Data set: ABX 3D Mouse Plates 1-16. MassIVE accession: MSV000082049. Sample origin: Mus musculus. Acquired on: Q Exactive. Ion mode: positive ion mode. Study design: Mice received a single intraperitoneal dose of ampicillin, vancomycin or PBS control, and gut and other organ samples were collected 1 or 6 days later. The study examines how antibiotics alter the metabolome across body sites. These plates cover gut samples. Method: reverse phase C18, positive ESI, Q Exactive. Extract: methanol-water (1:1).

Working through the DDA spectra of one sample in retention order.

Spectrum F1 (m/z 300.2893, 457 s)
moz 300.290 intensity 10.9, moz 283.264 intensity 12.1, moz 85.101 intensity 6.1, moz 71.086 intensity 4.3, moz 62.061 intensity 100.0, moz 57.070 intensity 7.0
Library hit: Palmitoylethanolamide; C18H37NO2; [M+H]+; C(O)CNC(=O)CCCCCCCCCCCCCCC. Shorthand NAE 16:0. The spectrum does not place double bonds or branches. Class: Organic acids and derivatives > Carboximidic acids and derivatives.
Peak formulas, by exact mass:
300.290 C18H38NO2+ precursor
283.264 C18H35O2+ (NH3 lost)
85.101 C6H13+
71.086 C5H11+
62.061 C2H8NO+
57.070 C4H9+

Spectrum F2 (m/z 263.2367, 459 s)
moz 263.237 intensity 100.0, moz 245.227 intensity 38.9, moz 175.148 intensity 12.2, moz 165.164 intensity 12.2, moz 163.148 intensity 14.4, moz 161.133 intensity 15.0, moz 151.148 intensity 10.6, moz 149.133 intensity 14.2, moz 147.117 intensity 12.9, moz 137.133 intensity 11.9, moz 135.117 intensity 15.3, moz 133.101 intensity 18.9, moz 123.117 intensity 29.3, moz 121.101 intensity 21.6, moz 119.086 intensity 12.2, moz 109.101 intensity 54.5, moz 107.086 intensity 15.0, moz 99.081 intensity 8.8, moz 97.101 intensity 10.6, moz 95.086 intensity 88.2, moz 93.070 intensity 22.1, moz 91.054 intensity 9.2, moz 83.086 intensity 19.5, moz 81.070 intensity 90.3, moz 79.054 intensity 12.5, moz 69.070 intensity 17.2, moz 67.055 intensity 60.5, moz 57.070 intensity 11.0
Ion formula C18H31O+; adduct and structure open. Likely class: Fatty Acyls. (p = 1.00).
Peak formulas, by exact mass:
263.237 C18H31O+ precursor
245.227 C18H29+ (H2O lost)
175.148 C13H19+ (C5H12O lost)
165.164 C12H21+ (C6H10O lost)
163.148 C12H19+
161.133 C12H17+
151.148 C11H19+
149.133 C11H17+
147.117 C11H15+
137.133 C10H17+
135.117 C10H15+
133.101 C10H13+
123.117 C9H15+
121.101 C9H13+
119.086 C9H11+
109.101 C8H13+
107.086 C8H11+
99.081 C6H11O+
97.101 C7H13+
95.086 C7H11+
93.070 C7H9+
91.054 C7H7+
83.086 C6H11+
81.070 C6H9+
79.054 C6H7+
69.070 C5H9+
67.055 C5H7+
57.070 C4H9+

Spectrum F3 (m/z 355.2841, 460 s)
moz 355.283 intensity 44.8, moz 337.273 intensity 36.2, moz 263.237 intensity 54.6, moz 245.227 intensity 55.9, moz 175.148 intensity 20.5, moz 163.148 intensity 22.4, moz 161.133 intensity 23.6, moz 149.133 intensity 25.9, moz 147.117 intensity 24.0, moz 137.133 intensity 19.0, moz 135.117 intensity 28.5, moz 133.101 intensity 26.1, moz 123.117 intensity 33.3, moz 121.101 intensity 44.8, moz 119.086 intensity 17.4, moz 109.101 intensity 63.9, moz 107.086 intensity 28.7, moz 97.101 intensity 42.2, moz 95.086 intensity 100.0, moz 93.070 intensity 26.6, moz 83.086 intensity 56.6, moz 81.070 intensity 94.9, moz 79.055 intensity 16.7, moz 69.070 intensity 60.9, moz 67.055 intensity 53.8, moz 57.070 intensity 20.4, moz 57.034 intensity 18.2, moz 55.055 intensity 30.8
Likely formula C21H38O4 ([M+H]+, ion C21H39O4+). Likely class: Fatty Acyls. (p = 0.95).
Peak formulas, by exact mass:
355.283 C21H39O4+ precursor
337.273 C21H37O3+ (H2O lost)
263.237 C18H31O+ (C3H8O3 lost)
245.227 C18H29+
175.148 C13H19+
163.148 C12H19+
161.133 C12H17+
149.133 C11H17+
147.117 C11H15+
137.133 C10H17+
135.117 C10H15+
133.101 C10H13+
123.117 C9H15+
121.101 C9H13+
119.086 C9H11+
109.101 C8H13+
107.086 C8H11+
97.101 C7H13+
95.086 C7H11+
93.070 C7H9+
83.086 C6H11+
81.070 C6H9+
79.055 C6H7+
69.070 C5H9+
67.055 C5H7+
57.070 C4H9+
57.034 C3H5O+
55.055 C4H7+

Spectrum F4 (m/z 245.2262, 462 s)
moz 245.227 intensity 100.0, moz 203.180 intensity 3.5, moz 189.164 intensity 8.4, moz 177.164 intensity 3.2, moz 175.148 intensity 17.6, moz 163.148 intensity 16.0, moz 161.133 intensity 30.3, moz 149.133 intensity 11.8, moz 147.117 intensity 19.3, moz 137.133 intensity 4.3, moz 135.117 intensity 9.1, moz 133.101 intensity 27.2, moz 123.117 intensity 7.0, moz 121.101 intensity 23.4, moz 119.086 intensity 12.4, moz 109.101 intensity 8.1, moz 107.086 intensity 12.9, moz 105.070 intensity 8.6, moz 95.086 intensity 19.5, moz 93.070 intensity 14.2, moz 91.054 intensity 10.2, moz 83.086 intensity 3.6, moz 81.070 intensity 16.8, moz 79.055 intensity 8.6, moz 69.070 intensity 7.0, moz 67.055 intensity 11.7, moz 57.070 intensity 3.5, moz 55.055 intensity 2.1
Ion formula C18H29+; adduct and structure open. Possibly formed in the source. (p = 1.00).
Peak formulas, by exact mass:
245.227 C18H29+ precursor
203.180 C15H23+ (C3H6 lost)
189.164 C14H21+ (C4H8 lost)
177.164 C13H21+ (C5H8 lost)
175.148 C13H19+ (C5H10 lost)
163.148 C12H19+ (C6H10 lost)
161.133 C12H17+ (C6H12 lost)
149.133 C11H17+ (C7H12 lost)
147.117 C11H15+ (C7H14 lost)
137.133 C10H17+
135.117 C10H15+
133.101 C10H13+
123.117 C9H15+
121.101 C9H13+
119.086 C9H11+
109.101 C8H13+
107.086 C8H11+
105.070 C8H9+
95.086 C7H11+
93.070 C7H9+
91.054 C7H7+
83.086 C6H11+
81.070 C6H9+
79.055 C6H7+
69.070 C5H9+
67.055 C5H7+
57.070 C4H9+
55.055 C4H7+

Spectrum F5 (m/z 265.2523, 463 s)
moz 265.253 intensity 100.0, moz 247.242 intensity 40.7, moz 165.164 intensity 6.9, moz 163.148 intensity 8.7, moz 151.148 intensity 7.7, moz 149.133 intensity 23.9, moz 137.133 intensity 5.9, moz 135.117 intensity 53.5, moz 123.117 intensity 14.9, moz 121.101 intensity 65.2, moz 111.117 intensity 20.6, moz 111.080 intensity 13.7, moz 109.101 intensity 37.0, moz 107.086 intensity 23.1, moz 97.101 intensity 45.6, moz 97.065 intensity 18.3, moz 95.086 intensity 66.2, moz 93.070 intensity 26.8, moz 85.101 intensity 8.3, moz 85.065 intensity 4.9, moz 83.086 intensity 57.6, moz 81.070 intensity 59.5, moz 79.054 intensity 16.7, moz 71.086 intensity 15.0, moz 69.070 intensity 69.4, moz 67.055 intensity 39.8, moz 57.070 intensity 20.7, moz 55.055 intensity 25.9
Ion formula C18H33O+; adduct and structure open. Likely class: Fatty Acyls. (p = 1.00).
Peak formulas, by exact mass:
265.253 C18H33O+ precursor
247.242 C18H31+ (H2O lost)
165.164 C12H21+
163.148 C12H19+
151.148 C11H19+
149.133 C11H17+
137.133 C10H17+
135.117 C10H15+
123.117 C9H15+
121.101 C9H13+
111.117 C8H15+
111.080 C7H11O+
109.101 C8H13+
107.086 C8H11+
97.101 C7H13+
97.065 C6H9O+
95.086 C7H11+
93.070 C7H9+
85.101 C6H13+
85.065 C5H9O+
83.086 C6H11+
81.070 C6H9+
79.054 C6H7+
71.086 C5H11+
69.070 C5H9+
67.055 C5H7+
57.070 C4H9+
55.055 C4H7+

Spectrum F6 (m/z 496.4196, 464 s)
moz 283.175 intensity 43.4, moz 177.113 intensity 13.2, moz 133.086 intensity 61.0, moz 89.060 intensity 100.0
Likely formula C26H54O7 ([M+NH4]+, ion C26H58NO7+). Likely class: Organooxygen compounds. (p = 0.92).
Peak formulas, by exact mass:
283.175 C12H27O7+
Candidates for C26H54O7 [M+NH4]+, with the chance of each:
0.30 3,6,9,12,15,18-Hexaoxadotriacontan-1-ol, CCCCCCCCCCCCCCOCCOCCOCCOCCOCCOCCO
0.07 CCCCCCCCCCCCC(C)OCCOCCOCCOCCOCCOCCO (in silico)
0.63 other

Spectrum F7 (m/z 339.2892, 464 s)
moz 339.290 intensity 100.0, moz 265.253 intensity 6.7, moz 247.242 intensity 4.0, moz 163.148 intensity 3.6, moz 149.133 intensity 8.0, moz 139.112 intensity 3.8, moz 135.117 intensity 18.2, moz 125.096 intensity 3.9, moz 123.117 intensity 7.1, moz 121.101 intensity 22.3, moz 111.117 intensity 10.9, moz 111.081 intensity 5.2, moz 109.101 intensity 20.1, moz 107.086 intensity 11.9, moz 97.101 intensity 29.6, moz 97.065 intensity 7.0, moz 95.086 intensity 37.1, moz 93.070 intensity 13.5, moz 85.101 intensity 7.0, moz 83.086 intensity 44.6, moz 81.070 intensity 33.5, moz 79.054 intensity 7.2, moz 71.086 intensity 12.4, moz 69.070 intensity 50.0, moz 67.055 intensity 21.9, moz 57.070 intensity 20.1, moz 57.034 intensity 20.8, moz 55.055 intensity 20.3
Ion formula C21H39O3+; adduct and structure open. Likely class: Glycerolipids. (p = 1.00).
Peak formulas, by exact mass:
339.290 C21H39O3+ precursor
265.253 C18H33O+ (C3H6O2 lost)
247.242 C18H31+ (C3H8O3 lost)
163.148 C12H19+
149.133 C11H17+
139.112 C9H15O+
135.117 C10H15+
125.096 C8H13O+
123.117 C9H15+
121.101 C9H13+
111.117 C8H15+
111.081 C7H11O+
109.101 C8H13+
107.086 C8H11+
97.101 C7H13+
97.065 C6H9O+
95.086 C7H11+
93.070 C7H9+
85.101 C6H13+
83.086 C6H11+
81.070 C6H9+
79.054 C6H7+
71.086 C5H11+
69.070 C5H9+
67.055 C5H7+
57.070 C4H9+
57.034 C3H5O+
55.055 C4H7+

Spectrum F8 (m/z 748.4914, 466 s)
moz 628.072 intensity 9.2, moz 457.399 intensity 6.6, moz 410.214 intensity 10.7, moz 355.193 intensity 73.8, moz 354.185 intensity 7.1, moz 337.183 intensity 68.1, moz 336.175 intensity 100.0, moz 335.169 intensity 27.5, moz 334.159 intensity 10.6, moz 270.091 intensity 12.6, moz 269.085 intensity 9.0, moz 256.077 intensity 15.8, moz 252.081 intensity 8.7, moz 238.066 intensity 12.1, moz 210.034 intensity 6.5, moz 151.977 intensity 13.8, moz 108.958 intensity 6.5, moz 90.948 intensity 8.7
No annotation.

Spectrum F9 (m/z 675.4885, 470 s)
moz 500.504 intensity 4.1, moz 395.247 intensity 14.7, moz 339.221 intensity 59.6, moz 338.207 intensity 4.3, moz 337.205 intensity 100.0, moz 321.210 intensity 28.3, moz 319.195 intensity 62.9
No annotation.

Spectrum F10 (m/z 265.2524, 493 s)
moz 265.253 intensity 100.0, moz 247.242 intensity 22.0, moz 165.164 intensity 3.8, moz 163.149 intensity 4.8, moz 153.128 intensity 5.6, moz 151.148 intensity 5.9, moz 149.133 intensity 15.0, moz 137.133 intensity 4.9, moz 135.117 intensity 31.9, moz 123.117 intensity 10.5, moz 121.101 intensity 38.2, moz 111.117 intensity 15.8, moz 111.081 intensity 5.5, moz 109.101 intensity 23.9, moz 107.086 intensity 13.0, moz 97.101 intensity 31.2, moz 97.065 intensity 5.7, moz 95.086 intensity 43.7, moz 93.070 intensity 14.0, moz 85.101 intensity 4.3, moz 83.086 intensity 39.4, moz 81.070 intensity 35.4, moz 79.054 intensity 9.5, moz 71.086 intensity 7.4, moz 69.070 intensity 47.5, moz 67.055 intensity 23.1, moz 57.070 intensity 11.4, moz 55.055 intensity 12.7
Ion formula C18H33O+; adduct and structure open. Likely class: Fatty Acyls. (p = 1.00).
Peak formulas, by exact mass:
265.253 C18H33O+ precursor
247.242 C18H31+ (H2O lost)
165.164 C12H21+
163.149 C12H19+
153.128 C10H17O+
151.148 C11H19+
149.133 C11H17+
137.133 C10H17+
135.117 C10H15+
123.117 C9H15+
121.101 C9H13+
111.117 C8H15+
111.081 C7H11O+
109.101 C8H13+
107.086 C8H11+
97.101 C7H13+
97.065 C6H9O+
95.086 C7H11+
93.070 C7H9+
85.101 C6H13+
83.086 C6H11+
81.070 C6H9+
79.054 C6H7+
71.086 C5H11+
69.070 C5H9+
67.055 C5H7+
57.070 C4H9+
55.055 C4H7+

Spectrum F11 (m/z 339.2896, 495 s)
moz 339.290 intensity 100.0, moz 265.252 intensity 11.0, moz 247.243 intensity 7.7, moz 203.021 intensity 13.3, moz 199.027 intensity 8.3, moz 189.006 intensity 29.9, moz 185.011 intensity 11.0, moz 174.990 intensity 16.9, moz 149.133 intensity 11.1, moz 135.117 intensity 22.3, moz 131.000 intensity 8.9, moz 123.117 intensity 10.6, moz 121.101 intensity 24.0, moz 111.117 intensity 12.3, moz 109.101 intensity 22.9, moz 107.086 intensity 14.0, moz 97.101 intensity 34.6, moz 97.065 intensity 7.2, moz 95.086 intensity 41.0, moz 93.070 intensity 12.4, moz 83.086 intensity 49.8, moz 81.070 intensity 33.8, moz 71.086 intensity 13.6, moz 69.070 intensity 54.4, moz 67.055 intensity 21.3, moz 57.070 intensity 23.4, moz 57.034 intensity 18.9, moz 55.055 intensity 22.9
Ion formula C21H39O3+; adduct and structure open. Likely class: Glycerolipids. (p = 1.00).
Peak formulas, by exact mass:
339.290 C21H39O3+ precursor
265.252 C18H33O+ (C3H6O2 lost)
247.243 C18H31+ (C3H8O3 lost)
149.133 C11H17+
135.117 C10H15+
123.117 C9H15+
121.101 C9H13+
111.117 C8H15+
109.101 C8H13+
107.086 C8H11+
97.101 C7H13+
97.065 C6H9O+
95.086 C7H11+
93.070 C7H9+
83.086 C6H11+
81.070 C6H9+
71.086 C5H11+
69.070 C5H9+
67.055 C5H7+
57.070 C4H9+
57.034 C3H5O+
55.055 C4H7+

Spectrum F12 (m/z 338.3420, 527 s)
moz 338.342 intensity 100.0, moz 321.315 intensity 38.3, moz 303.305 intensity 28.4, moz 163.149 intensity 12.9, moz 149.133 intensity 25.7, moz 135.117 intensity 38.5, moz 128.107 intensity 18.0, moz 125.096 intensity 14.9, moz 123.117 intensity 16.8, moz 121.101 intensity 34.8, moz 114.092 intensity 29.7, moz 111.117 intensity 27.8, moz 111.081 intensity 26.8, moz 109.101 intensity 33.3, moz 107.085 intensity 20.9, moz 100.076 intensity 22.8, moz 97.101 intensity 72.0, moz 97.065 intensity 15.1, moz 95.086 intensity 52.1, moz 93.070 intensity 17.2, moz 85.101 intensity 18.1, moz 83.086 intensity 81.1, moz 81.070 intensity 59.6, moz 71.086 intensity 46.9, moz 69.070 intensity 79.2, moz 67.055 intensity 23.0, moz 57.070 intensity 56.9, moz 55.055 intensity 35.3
FA 22:1 amide, C22H43NO, [M+H]+ (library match). (fatty acid amide).
Peak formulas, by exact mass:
338.342 C22H44NO+ precursor
321.315 C22H41O+ (NH3 lost)
303.305 C22H39+ (H2O + NH3 lost)
163.149 C12H19+
149.133 C11H17+
135.117 C10H15+
128.107 C7H14NO+
125.096 C8H13O+
123.117 C9H15+
121.101 C9H13+
114.092 C6H12NO+
111.117 C8H15+
111.081 C7H11O+
109.101 C8H13+
107.085 C8H11+
100.076 C5H10NO+
97.101 C7H13+
97.065 C6H9O+
95.086 C7H11+
93.070 C7H9+
85.101 C6H13+
83.086 C6H11+
81.070 C6H9+
71.086 C5H11+
69.070 C5H9+
67.055 C5H7+
57.070 C4H9+
55.055 C4H7+

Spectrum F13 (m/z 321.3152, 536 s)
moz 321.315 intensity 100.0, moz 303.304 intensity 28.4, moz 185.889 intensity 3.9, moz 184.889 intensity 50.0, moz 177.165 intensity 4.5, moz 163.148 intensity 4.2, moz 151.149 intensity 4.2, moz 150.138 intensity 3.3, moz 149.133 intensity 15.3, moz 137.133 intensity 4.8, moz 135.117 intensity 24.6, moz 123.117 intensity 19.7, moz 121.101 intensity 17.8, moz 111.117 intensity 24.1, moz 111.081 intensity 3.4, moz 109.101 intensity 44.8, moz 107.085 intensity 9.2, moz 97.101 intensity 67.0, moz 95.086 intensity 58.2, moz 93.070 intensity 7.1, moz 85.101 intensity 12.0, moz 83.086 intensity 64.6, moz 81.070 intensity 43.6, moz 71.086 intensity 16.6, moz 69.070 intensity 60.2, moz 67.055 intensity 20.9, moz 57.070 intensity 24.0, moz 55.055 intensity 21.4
Ion formula C22H41O+; adduct and structure open. Likely class: Fatty Acyls. (p = 1.00).
Peak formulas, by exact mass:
321.315 C22H41O+ precursor
303.304 C22H39+ (H2O lost)
177.165 C13H21+
163.148 C12H19+
149.133 C11H17+
137.133 C10H17+
135.117 C10H15+
123.117 C9H15+
121.101 C9H13+
111.117 C8H15+
111.081 C7H11O+
109.101 C8H13+
107.085 C8H11+
97.101 C7H13+
95.086 C7H11+
93.070 C7H9+
85.101 C6H13+
83.086 C6H11+
81.070 C6H9+
71.086 C5H11+
69.070 C5H9+
67.055 C5H7+
57.070 C4H9+
55.055 C4H7+

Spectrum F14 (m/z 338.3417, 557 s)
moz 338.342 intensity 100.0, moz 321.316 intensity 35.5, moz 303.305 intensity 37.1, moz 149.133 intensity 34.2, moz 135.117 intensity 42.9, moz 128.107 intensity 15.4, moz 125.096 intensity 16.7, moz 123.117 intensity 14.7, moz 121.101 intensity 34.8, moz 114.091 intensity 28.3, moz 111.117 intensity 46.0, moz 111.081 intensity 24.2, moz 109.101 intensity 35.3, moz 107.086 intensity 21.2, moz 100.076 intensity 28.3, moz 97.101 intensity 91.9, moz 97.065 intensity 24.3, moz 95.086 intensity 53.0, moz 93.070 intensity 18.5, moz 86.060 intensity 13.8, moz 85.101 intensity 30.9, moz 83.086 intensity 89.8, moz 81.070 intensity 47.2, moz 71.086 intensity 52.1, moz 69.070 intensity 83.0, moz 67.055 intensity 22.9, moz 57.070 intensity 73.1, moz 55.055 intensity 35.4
FA 22:1 amide, C22H43NO, [M+H]+ (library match). Belongs to fatty acid amide.
Peak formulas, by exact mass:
338.342 C22H44NO+ precursor
321.316 C22H41O+ (NH3 lost)
303.305 C22H39+ (H2O + NH3 lost)
149.133 C11H17+
135.117 C10H15+
128.107 C7H14NO+
125.096 C8H13O+
123.117 C9H15+
121.101 C9H13+
114.091 C6H12NO+
111.117 C8H15+
111.081 C7H11O+
109.101 C8H13+
107.086 C8H11+
100.076 C5H10NO+
97.101 C7H13+
97.065 C6H9O+
95.086 C7H11+
93.070 C7H9+
86.060 C4H8NO+
85.101 C6H13+
83.086 C6H11+
81.070 C6H9+
71.086 C5H11+
69.070 C5H9+
67.055 C5H7+
57.070 C4H9+
55.055 C4H7+

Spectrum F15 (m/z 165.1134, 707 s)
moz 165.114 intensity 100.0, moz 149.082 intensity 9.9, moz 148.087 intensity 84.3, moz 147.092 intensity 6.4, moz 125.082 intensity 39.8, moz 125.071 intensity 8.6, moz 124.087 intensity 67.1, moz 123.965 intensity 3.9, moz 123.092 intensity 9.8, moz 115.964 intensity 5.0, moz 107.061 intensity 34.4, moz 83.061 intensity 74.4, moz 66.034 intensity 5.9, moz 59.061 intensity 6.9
Ion formula C8H13N4+; adduct and structure open. (p = 1.00).
Peak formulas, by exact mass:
165.114 C8H13N4+ precursor
149.082 C7H9N4+ (CH4 lost)
148.087 C8H10N3+ (NH3 lost)
125.082 C5H9N4+ (C3H4 lost)
124.087 C6H10N3+ (C2H3N lost)
123.092 C7H11N2+ (CH2N2 lost)
107.061 C6H7N2+ (C2H6N2 lost)
83.061 C4H7N2+ (C4H6N2 lost)
66.034 C4H4N+ (C4H9N3 lost)
59.061 C2H7N2+

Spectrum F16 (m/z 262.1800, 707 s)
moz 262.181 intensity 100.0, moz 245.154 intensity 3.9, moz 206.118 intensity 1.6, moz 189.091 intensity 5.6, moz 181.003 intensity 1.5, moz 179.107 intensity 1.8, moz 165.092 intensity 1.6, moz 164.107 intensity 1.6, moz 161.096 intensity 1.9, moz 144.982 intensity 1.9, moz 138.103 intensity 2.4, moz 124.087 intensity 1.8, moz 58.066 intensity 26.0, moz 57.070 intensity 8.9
Ion formula C16H24NO2+; adduct and structure open. (p = 1.00).
Peak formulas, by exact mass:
262.181 C16H24NO2+ precursor
245.154 C16H21O2+ (NH3 lost)
206.118 C12H16NO2+ (C4H8 lost)
189.091 C12H13O2+ (C4H11N lost)
179.107 C11H15O2+ (C5H9N lost)
165.092 C10H13O2+ (C6H11N lost)
164.107 C10H14NO+ (C6H10O lost)
161.096 C11H13O+
58.066 C3H8N+
57.070 C4H9+
